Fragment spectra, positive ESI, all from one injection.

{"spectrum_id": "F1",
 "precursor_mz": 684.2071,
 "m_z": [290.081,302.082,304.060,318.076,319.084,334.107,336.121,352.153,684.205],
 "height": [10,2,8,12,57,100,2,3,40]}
Not annotated. Energy setting: 27.5.

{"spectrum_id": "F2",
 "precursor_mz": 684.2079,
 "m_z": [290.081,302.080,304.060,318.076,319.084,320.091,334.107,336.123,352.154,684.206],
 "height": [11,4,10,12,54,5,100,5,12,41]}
Unknown. Energy setting: 27.5.

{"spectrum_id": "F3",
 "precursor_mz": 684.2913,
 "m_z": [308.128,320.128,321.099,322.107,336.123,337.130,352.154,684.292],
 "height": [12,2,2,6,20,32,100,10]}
Unassigned. Energy setting: 27.5.

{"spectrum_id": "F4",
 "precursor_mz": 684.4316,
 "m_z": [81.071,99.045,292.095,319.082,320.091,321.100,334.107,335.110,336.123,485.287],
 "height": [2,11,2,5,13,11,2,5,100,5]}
Not annotated. Energy setting: 27.5.

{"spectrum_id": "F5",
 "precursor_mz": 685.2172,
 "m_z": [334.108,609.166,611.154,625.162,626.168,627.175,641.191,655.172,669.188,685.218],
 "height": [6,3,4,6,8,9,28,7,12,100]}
Unassigned. Energy setting: 27.5.

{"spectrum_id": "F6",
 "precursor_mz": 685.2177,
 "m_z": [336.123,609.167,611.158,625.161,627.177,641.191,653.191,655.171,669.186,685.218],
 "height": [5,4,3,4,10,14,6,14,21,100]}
No annotation. Energy setting: 27.5.

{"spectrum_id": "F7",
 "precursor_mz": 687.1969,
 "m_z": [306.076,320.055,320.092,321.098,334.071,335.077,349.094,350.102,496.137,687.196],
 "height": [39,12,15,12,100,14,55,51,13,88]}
Not annotated. Energy setting: 27.5.

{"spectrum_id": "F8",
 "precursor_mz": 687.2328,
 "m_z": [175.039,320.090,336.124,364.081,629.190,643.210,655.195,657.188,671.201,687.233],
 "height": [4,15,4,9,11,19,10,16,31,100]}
Unassigned. Energy setting: 27.5.

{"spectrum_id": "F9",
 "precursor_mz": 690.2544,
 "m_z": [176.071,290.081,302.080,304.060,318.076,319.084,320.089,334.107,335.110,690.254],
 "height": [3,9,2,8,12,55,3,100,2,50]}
Not annotated. Energy setting: 27.5.

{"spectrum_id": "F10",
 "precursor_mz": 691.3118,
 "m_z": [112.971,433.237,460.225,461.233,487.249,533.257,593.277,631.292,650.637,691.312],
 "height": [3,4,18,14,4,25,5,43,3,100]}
Not annotated. Energy setting: 27.5.

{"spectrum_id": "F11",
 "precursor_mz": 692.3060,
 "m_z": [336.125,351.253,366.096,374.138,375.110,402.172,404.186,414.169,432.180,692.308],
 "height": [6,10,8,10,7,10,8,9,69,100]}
Unknown. Energy setting: 27.5.

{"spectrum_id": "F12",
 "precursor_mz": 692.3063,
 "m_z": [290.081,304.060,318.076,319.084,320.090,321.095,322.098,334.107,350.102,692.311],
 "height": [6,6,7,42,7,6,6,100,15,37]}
Not annotated. Energy setting: 27.5.

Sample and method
Species named by the depositors: Coptis chinensis
Acquired on: Q Exactive
Dataset: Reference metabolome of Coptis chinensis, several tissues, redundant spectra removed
